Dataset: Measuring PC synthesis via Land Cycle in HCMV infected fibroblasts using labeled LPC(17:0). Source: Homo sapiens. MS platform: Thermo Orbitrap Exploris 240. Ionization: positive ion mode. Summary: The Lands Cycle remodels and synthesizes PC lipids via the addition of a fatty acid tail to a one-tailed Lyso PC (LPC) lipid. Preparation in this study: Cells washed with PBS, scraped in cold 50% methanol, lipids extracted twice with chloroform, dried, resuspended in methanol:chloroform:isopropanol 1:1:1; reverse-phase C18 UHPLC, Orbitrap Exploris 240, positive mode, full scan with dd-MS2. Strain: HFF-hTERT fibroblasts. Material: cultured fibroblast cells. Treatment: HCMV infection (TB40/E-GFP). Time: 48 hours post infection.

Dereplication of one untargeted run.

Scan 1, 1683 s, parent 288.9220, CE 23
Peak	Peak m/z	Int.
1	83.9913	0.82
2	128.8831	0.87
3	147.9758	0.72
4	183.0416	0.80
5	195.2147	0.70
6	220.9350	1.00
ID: Unknown.

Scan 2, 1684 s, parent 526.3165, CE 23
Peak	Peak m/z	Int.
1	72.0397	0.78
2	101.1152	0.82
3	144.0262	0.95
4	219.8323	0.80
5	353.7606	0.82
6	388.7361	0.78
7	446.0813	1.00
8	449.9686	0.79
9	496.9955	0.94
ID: Unassigned.

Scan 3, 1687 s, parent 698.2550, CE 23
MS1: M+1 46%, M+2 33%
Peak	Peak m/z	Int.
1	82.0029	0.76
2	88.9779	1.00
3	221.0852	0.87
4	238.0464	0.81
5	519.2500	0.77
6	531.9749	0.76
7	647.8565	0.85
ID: No confident match or formula.

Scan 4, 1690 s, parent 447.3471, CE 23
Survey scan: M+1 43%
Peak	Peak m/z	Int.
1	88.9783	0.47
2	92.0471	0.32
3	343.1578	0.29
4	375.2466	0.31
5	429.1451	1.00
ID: No confident match or formula.

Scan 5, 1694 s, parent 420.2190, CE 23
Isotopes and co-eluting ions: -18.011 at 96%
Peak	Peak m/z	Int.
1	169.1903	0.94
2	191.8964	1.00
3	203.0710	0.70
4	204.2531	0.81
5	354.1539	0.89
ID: No annotation.

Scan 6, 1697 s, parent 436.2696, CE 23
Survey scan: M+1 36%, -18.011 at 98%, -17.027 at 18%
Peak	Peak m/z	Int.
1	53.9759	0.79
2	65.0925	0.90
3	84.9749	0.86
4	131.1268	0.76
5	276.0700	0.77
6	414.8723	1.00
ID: Unknown.

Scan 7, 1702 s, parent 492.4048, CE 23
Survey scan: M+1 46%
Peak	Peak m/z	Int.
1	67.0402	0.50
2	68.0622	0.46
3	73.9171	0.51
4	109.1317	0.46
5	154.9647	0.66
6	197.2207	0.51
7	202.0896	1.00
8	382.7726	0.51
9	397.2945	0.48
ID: No annotation.

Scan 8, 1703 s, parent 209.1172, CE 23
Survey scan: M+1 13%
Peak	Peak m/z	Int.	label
1	52.0108	0.03
2	83.0490	0.03
3	135.0804	0.78	C9H11O+ loss of C3H6O2
4	138.0966	0.03
5	180.0922	0.03
6	209.1173	1.00	precursor
ID: Ion formula C12H17O3+; adduct and structure open. Estimated probability 0.99.

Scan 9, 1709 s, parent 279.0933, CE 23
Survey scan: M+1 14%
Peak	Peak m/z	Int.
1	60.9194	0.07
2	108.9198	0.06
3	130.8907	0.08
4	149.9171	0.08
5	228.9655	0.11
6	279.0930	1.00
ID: No annotation.

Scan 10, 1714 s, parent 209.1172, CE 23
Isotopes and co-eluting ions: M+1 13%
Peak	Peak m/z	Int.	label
1	78.9104	0.04
2	135.0804	0.84	C9H11O+ loss of C3H6O2
3	188.1303	0.03
4	209.1172	1.00	precursor
ID: Ion formula C12H17O3+; adduct and structure open. Estimated probability 0.98.

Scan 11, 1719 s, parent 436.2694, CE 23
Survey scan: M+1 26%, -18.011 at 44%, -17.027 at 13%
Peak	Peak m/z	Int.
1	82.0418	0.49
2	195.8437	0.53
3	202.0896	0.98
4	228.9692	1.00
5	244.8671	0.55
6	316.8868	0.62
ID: No confident match or formula.

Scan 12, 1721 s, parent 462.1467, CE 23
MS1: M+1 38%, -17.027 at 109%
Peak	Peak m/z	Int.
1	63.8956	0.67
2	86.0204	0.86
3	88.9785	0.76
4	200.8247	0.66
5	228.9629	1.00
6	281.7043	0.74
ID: Not annotated.

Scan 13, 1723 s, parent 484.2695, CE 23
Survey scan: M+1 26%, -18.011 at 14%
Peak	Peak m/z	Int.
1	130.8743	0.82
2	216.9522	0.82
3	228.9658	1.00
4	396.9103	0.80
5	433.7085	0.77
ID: No annotation.

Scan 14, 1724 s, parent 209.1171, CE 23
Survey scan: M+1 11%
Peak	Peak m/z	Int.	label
1	60.9055	0.03
2	135.0804	0.82	C9H11O+ loss of C3H6O2
3	158.0446	0.03
4	163.1152	0.03
5	209.1172	1.00	precursor
ID: Ion formula C12H17O3+; adduct and structure open. Estimated probability 0.99.
Chance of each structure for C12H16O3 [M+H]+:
  3-(4-hydroxy-2,6-dimethylphenyl)-2-methylpropanoic acid, Cc1cc(O)cc(C)c1CC(C)C(=O)O, p=15%
  3-(3-hydroxy-2,4-dimethylphenyl)-2-methylpropanoic acid, Cc1ccc(CC(C)C(=O)O)c(C)c1O, p=5%
  other, p=80%

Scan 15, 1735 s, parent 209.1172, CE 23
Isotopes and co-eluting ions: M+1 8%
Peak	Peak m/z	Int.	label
1	69.9742	0.02
2	102.0779	0.02
3	135.0804	0.68	C9H11O+ loss of C3H6O2
4	209.1171	1.00	precursor
ID: Ion formula C12H17O3+; adduct and structure open. Estimated probability 0.98.
Chance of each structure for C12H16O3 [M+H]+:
  ethyl 2-(4-methoxyphenyl)propanoate, CCOC(=O)C(C)c1ccc(OC)cc1, p=10%
  other, p=90%

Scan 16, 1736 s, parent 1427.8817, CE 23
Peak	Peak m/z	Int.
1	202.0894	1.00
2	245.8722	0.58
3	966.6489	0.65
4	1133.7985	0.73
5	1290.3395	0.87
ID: No annotation.

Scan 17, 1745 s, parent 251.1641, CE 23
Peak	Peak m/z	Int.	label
1	65.9524	0.18
2	135.0804	0.57	C9H11O+
3	186.2296	0.19
4	251.1639	1.00	precursor
ID: Ion formula C15H23O3+; adduct and structure open. Estimated probability 0.93.

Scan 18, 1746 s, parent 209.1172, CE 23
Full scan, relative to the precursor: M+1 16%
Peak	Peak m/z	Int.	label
1	57.0702	0.03
2	134.1619	0.03
3	135.0804	0.79	C9H11O+ loss of C3H6O2
4	153.1330	0.02
5	202.0658	0.06
6	209.1171	1.00	precursor
ID: Ion formula C12H17O3+; adduct and structure open. Estimated probability 0.96.

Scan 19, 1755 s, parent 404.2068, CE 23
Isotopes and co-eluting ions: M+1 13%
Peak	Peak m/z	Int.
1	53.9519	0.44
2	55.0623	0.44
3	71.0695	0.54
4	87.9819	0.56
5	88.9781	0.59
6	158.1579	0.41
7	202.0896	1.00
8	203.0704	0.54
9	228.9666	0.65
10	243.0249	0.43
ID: No confident match or formula.

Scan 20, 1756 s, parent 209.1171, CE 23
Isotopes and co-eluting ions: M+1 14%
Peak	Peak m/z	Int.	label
1	52.9618	0.03
2	135.0804	0.66	C9H11O+ loss of C3H6O2
3	146.9813	0.03
4	209.1172	1.00	precursor
ID: Ion formula C12H17O3+; adduct and structure open. Estimated probability 0.95.

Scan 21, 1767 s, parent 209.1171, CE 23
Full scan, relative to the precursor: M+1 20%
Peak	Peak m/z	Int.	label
1	74.9559	0.02
2	135.0804	0.66	C9H11O+ loss of C3H6O2
3	160.8064	0.03
4	209.1172	1.00	precursor
ID: Ion formula C12H17O3+; adduct and structure open. Estimated probability 0.99.
Chance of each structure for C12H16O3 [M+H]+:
  ethyl 2-(4-methoxyphenyl)propanoate, CCOC(=O)C(C)c1ccc(OC)cc1, p=10%
  other, p=90%

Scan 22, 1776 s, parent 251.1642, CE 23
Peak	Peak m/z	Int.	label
1	53.9172	0.23
2	59.0690	0.22
3	75.0440	0.24	C3H7O2+
4	117.0913	0.23	C6H13O2+
5	135.0806	0.59	C9H11O+
6	144.0945	0.20
7	251.1640	1.00	precursor
ID: Ion formula C15H23O3+; adduct and structure open. Estimated probability 1.00.

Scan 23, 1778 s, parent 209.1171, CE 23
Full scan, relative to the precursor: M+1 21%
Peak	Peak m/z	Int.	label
1	67.9087	0.02
2	130.1361	0.03
3	135.0804	0.64	C9H11O+ loss of C3H6O2
4	167.0076	0.02
5	178.9986	0.03
6	209.1172	1.00	precursor
ID: Ion formula C12H17O3+; adduct and structure open. Estimated probability 0.97.
Chance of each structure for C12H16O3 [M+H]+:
  ethyl 2-(4-methoxyphenyl)propanoate, CCOC(=O)C(C)c1ccc(OC)cc1, p=14%
  other, p=86%

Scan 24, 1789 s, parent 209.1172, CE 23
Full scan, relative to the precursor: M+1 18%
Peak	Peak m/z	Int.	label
1	135.0804	0.85	C9H11O+ loss of C3H6O2
2	135.9399	0.03
3	165.0529	0.02
4	185.9872	0.03
5	202.0775	0.16
6	209.1172	1.00	precursor
ID: Ion formula C12H17O3+; adduct and structure open. Estimated probability 0.95.

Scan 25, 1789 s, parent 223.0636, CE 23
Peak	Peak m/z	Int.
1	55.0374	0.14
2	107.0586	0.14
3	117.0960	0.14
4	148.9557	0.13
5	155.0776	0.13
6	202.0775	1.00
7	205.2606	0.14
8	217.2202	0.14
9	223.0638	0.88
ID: Unknown.

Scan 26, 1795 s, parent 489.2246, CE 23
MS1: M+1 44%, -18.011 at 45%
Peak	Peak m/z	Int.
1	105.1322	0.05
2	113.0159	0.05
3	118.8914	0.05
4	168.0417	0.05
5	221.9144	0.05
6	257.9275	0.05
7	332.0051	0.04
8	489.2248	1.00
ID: No confident match or formula.

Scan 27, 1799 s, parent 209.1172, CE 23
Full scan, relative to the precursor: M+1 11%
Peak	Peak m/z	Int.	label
1	49.9383	0.03
2	65.8839	0.03
3	70.9189	0.03
4	135.0805	0.65	C9H11O+ loss of C3H6O2
5	209.1173	1.00	precursor
ID: Ion formula C12H17O3+; adduct and structure open. Estimated probability 0.99.
